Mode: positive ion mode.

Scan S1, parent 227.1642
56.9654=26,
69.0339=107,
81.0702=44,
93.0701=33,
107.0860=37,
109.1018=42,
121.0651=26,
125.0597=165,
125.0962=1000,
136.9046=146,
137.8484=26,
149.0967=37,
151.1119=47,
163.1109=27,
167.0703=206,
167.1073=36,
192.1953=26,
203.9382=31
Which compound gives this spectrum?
Ion C13H23O3+, likely [M+H]+ of C13H22O3; structure open. Estimated probability 0.92. Retention time: 1.7 min.
Peak formulas, by exact mass: 69.0339 = C4H5O+; 81.0702 = C6H9+; 109.1018 = C8H13+; 125.0597 = C7H9O2+; 151.1119 = C10H15O+ (loss of C3H8O2)

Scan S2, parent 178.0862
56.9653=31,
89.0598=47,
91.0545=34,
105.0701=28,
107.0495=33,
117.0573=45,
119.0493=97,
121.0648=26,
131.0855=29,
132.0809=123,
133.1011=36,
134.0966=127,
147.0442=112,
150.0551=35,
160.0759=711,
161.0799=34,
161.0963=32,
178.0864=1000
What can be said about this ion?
Ion C10H12NO2+, likely [M+H]+ of C10H11NO2; structure open. Estimated probability 0.87. Retention time: 1.7 min.
Ranked candidates for C10H11NO2 [M+H]+: CN1CC23CC1C=CC2=CC(=O)O3: 0.06; 3-(methylaminomethyl)-3H-2-benzofuran-1-one, CNCC1OC(=O)c2ccccc21: 0.06; other: 0.88
Peak formulas, by exact mass: 91.0545 = C7H7+ (loss of C3H5NO2); 107.0495 = C7H7O+ (loss of C3H5NO); 119.0493 = C8H7O+ (loss of C2H5NO); 132.0809 = C9H10N+ (loss of CH2O2); 134.0966 = C9H12N+ (loss of CO2); 147.0442 = C9H7O2+ (loss of CH5N); 150.0551 = C8H8NO2+ (loss of C2H4); 160.0759 = C10H10NO+ (loss of H2O); 178.0864 = C10H12NO2+ (precursor)

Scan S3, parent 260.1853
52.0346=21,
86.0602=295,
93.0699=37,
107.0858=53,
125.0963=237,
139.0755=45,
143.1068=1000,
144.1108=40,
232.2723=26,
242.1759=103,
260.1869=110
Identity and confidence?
Ion formula C13H26NO4+; adduct and structure open. Estimated probability 0.99. Retention time: 1.7 min.
Peak formulas, by exact mass: 86.0602 = C4H8NO+; 107.0858 = C8H11+; 139.0755 = C8H11O2+; 143.1068 = C8H15O2+; 242.1759 = C13H24NO3+ (loss of H2O); 260.1869 = C13H26NO4+ (precursor)

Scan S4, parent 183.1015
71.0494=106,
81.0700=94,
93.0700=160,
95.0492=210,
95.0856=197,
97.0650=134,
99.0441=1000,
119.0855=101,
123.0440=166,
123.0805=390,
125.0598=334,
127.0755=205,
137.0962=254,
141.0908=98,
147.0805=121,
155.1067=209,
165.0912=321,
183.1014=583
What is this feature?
Ion formula C10H15O3+; adduct and structure open. Estimated probability 1.00. Retention time: 1.8 min.
Peak formulas, by exact mass: 71.0494 = C4H7O+; 81.0700 = C6H9+; 93.0700 = C7H9+ (loss of C3H6O3); 95.0492 = C6H7O+ (loss of C4H8O2); 95.0856 = C7H11+ (loss of C3H4O3); 97.0650 = C6H9O+ (loss of C4H6O2); 99.0441 = C5H7O2+ (loss of C5H8O); 119.0855 = C9H11+ (loss of CH2O2 + H2O); 123.0440 = C7H7O2+ (loss of C3H8O); 125.0598 = C7H9O2+ (loss of C3H6O); 127.0755 = C7H11O2+ (loss of C3H4O); 137.0962 = C9H13O+ (loss of CH2O2); 141.0908 = C8H13O2+ (loss of C2H2O); 147.0805 = C10H11O+ (loss of 2 H2O); 155.1067 = C9H15O2+ (loss of CO); 165.0912 = C10H13O2+ (loss of H2O); 183.1014 = C10H15O3+ (precursor)

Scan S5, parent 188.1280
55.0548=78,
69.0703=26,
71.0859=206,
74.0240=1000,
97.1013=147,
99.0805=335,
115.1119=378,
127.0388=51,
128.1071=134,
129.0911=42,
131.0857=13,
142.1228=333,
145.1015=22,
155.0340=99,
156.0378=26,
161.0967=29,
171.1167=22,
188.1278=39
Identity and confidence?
Ion formula C9H18NO3+; adduct and structure open. Estimated probability 1.00. Retention time: 1.6 min.
Peak formulas, by exact mass: 55.0548 = C4H7+; 71.0859 = C5H11+; 74.0240 = C2H4NO2+; 97.1013 = C7H13+ (loss of C2H5NO3); 99.0805 = C6H11O+ (loss of C3H7NO2); 115.1119 = C7H15O+ (loss of C2H3NO2); 128.1071 = C7H14NO+ (loss of C2H4O2); 129.0911 = C7H13O2+ (loss of C2H5NO); 142.1228 = C8H16NO+ (loss of CH2O2); 188.1278 = C9H18NO3+ (precursor)

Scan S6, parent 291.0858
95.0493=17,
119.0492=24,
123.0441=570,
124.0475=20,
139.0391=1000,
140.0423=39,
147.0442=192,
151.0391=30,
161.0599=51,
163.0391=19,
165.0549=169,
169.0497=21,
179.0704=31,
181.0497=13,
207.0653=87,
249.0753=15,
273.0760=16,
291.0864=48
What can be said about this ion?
Level 2: epicatechin | C15H14O6 | [M+H]+ | c1(C2Oc3cc(O)cc(O)c3CC2O)ccc(O)c(O)c1 Could also be 3`,4,4`,5,7-Pentahydroxyflavan (Oc1cc(O)c2c(c1)OC(c1ccc(O)c(O)c1)CC2O). Class: Flavonoids. Retention time: 1.8 min.
Peak formulas, by exact mass: 95.0493 = C6H7O+; 119.0492 = C8H7O+; 123.0441 = C7H7O2+; 139.0391 = C7H7O3+; 147.0442 = C9H7O2+; 151.0391 = C8H7O3+; 161.0599 = C10H9O2+; 163.0391 = C9H7O3+; 165.0549 = C9H9O3+; 169.0497 = C8H9O4+; 179.0704 = C10H11O3+; 181.0497 = C9H9O4+; 207.0653 = C11H11O4+ (loss of C4H4O2); 249.0753 = C13H13O5+ (loss of C2H2O); 291.0864 = C15H15O6+ (precursor)

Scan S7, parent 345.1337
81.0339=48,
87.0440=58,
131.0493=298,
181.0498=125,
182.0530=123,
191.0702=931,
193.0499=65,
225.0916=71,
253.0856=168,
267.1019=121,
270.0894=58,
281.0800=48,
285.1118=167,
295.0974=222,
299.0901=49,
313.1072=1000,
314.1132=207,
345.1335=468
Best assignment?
Ion formula C19H21O6+; adduct and structure open. Estimated probability 0.99. Retention time: 1.6 min.
Peak formulas, by exact mass: 81.0339 = C5H5O+; 87.0440 = C4H7O2+; 131.0493 = C9H7O+; 181.0498 = C9H9O4+; 191.0702 = C11H11O3+; 193.0499 = C10H9O4+; 225.0916 = C15H13O2+; 253.0856 = C16H13O3+ (loss of C3H8O3); 267.1019 = C17H15O3+ (loss of C2H6O3); 281.0800 = C17H13O4+ (loss of C2H8O2); 285.1118 = C17H17O4+ (loss of C2H4O2); 295.0974 = C18H15O4+ (loss of CH6O2); 313.1072 = C18H17O5+ (loss of CH4O); 345.1335 = C19H21O6+ (precursor)

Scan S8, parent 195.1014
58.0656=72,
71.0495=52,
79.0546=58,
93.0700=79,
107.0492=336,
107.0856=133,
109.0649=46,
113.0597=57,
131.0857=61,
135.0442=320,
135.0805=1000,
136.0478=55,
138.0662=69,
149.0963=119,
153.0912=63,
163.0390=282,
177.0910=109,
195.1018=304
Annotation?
Ion formula C11H15O3+; adduct and structure open. Estimated probability 1.00. Retention time: 1.9 min.
Peak formulas, by exact mass: 71.0495 = C4H7O+; 79.0546 = C6H7+; 93.0700 = C7H9+; 107.0492 = C7H7O+ (loss of C4H8O2); 107.0856 = C8H11+ (loss of C3H4O3); 109.0649 = C7H9O+ (loss of C4H6O2); 113.0597 = C6H9O2+ (loss of C5H6O); 131.0857 = C10H11+ (loss of CH2O2 + H2O); 135.0442 = C8H7O2+ (loss of C3H8O); 135.0805 = C9H11O+ (loss of C2H4O2); 149.0963 = C10H13O+ (loss of CH2O2); 153.0912 = C9H13O2+ (loss of C2H2O); 177.0910 = C11H13O2+ (loss of H2O); 195.1018 = C11H15O3+ (precursor)

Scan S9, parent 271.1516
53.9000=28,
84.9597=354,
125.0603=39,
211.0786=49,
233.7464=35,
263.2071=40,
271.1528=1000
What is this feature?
No confident match or formula. Retention time: 1.7 min.

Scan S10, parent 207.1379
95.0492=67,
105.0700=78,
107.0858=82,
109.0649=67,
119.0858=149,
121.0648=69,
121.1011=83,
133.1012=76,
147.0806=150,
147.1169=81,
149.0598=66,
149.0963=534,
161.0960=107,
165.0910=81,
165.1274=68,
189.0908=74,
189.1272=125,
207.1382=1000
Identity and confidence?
Ion C13H19O2+, likely [M+H]+ of C13H18O2; structure open. Estimated probability 0.78. Retention time: 2.0 min.
Ranked candidates for C13H18O2 [M+H]+: 4-Oxo-b-ionone, CC(=O)C=CC1=C(C)C(=O)CCC1(C)C: 0.07; CC1=CCC2(O1)C(C)=CC(=O)CC2(C)C: 0.06; 3,5,5-trimethyl-4-[(E)-3-oxobut-1-enyl]cyclohex-3-en-1-one, CC(=O)C=CC1=C(C)CC(=O)CC1(C)C: 0.05; other: 0.82
Peak formulas, by exact mass: 95.0492 = C6H7O+; 105.0700 = C8H9+; 107.0858 = C8H11+; 109.0649 = C7H9O+ (loss of C6H10O); 119.0858 = C9H11+ (loss of C4H8O2); 121.0648 = C8H9O+ (loss of C5H10O); 121.1011 = C9H13+ (loss of C4H6O2); 133.1012 = C10H13+ (loss of C3H6O2); 147.0806 = C10H11O+ (loss of C3H8O); 147.1169 = C11H15+ (loss of C2H4O2); 149.0598 = C9H9O2+ (loss of C4H10); 149.0963 = C10H13O+ (loss of C3H6O); 161.0960 = C11H13O+ (loss of C2H6O); 165.0910 = C10H13O2+ (loss of C3H6); 165.1274 = C11H17O+ (loss of C2H2O); 189.1272 = C13H17O+ (loss of H2O); 207.1382 = C13H19O2+ (precursor)

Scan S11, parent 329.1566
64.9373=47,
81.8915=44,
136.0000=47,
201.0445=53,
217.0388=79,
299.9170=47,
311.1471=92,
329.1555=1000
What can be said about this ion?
No confident match or formula. Retention time: 1.9 min.

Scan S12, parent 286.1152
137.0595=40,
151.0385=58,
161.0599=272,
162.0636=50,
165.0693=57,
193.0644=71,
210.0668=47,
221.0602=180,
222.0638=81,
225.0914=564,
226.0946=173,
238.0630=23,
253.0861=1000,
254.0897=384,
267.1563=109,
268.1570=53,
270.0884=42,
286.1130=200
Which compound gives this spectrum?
No annotation. Retention time: 1.9 min.

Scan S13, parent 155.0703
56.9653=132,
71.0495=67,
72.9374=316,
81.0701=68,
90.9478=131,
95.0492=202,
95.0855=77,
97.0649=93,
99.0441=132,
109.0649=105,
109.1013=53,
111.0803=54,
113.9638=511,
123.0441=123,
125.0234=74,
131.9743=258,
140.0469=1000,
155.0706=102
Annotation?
Ion C8H11O3+, likely [M+H]+ of C8H10O3; structure open. Class: Phenols. Estimated probability 0.97. Retention time: 1.9 min.
Ranked candidates for C8H10O3 [M+H]+: Syringol, COc1cccc(OC)c1O: 0.24; 2,5-Dimethoxyphenol, COc1ccc(OC)c(O)c1: 0.06; 2,4-Dimethoxyphenol, COc1ccc(O)c(OC)c1: 0.04; other: 0.66
Peak formulas, by exact mass: 71.0495 = C4H7O+ (loss of C4H4O2); 81.0701 = C6H9+ (loss of C2H2O3); 95.0492 = C6H7O+ (loss of C2H4O2); 97.0649 = C6H9O+ (loss of C2H2O2); 99.0441 = C5H7O2+ (loss of C3H4O); 109.0649 = C7H9O+ (loss of CH2O2); 111.0803 = C7H11O+ (loss of CO2); 123.0441 = C7H7O2+ (loss of CH4O); 125.0234 = C6H5O3+ (loss of C2H6); 140.0469 = C7H8O3+•; 155.0706 = C8H11O3+ (precursor)

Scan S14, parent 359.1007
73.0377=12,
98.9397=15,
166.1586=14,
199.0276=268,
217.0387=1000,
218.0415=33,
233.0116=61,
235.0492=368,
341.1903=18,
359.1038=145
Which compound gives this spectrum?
Unassigned. Retention time: 1.9 min.

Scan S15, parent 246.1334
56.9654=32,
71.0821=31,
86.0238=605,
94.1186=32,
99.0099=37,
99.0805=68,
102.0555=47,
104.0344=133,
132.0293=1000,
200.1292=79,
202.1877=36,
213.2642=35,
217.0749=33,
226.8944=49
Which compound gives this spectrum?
Ion C11H20NO5+, likely [M+H]+ of C11H19NO5; structure open. Class: Carboxylic acids and derivatives. Estimated probability 0.97. Retention time: 1.8 min.
Ranked candidates for C11H19NO5 [M+H]+: CCCCCC(=O)CC(NCC(=O)O)C(=O)O (in silico): 0.20; other: 0.80
Peak formulas, by exact mass: 86.0238 = C3H4NO2+; 99.0805 = C6H11O+; 102.0555 = C4H8NO2+; 104.0344 = C3H6NO3+; 132.0293 = C4H6NO4+; 200.1292 = C10H18NO3+ (loss of CH2O2)

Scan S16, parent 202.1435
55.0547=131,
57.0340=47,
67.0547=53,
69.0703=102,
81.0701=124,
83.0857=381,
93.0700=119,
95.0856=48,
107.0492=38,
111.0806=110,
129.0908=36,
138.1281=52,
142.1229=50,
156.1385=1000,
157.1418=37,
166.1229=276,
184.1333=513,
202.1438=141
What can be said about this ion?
Ion C10H20NO3+, likely [M+H]+ of C10H19NO3; structure open. Class: Carboxylic acids and derivatives. Estimated probability 0.87. Retention time: 1.8 min.
Peak formulas, by exact mass: 55.0547 = C4H7+; 57.0340 = C3H5O+; 67.0547 = C5H7+; 69.0703 = C5H9+; 81.0701 = C6H9+; 83.0857 = C6H11+; 93.0700 = C7H9+; 95.0856 = C7H11+; 111.0806 = C7H11O+ (loss of C3H9NO2); 138.1281 = C9H16N+ (loss of CH2O2 + H2O); 142.1229 = C8H16NO+ (loss of C2H4O2); 156.1385 = C9H18NO+ (loss of CH2O2); 166.1229 = C10H16NO+ (loss of 2 H2O); 184.1333 = C10H18NO2+ (loss of H2O); 202.1438 = C10H20NO3+ (precursor)

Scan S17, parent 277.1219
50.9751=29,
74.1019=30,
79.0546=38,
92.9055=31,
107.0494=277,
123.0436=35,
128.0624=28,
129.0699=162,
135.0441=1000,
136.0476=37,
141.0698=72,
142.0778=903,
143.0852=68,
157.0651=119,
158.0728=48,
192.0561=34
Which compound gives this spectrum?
Ion formula C19H17O2+; adduct and structure open. Estimated probability 0.99. Retention time: 1.7 min.
Peak formulas, by exact mass: 107.0494 = C7H7O+; 129.0699 = C10H9+; 135.0441 = C8H7O2+; 141.0698 = C11H9+; 142.0778 = C11H10+•; 143.0852 = C11H11+; 157.0651 = C11H9O+

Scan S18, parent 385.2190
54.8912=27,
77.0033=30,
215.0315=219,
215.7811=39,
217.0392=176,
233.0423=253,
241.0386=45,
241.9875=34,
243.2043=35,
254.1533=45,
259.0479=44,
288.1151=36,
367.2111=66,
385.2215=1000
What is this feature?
Unknown. Retention time: 1.9 min.

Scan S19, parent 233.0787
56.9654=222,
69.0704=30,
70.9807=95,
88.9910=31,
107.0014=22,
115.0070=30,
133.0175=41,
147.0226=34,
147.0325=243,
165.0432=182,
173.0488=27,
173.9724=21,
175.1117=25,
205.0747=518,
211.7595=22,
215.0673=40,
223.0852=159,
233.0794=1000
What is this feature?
Unknown. Retention time: 1.7 min.

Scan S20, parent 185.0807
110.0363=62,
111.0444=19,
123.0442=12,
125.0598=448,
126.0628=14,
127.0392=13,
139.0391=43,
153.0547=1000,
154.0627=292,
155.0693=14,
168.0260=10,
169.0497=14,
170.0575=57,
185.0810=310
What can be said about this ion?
[M+H]+ of 3,4,5-Trimethoxyphenol (C9H12O4); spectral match. COc1cc(O)cc(OC)c1OC. Belongs to Phenols. Retention time: 1.9 min.
Peak formulas, by exact mass: 111.0444 = C6H7O2+ (loss of C3H6O2); 123.0442 = C7H7O2+ (loss of C2H6O2); 125.0598 = C7H9O2+ (loss of C2H4O2); 127.0392 = C6H7O3+ (loss of C3H6O); 139.0391 = C7H7O3+ (loss of C2H6O); 153.0547 = C8H9O3+ (loss of CH4O); 154.0627 = C8H10O3+•; 185.0810 = C9H13O4+ (precursor)

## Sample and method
Mass spectrometer: Q Exactive
Study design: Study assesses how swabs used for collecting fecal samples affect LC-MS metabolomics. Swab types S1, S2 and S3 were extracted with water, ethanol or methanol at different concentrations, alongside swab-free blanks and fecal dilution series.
Sample: method: C18 RP-UHPLC Q Exactive positive; run type: blank
Dataset: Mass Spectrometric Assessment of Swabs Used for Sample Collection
Tags: Swab, metabolomics, GNPS, feces
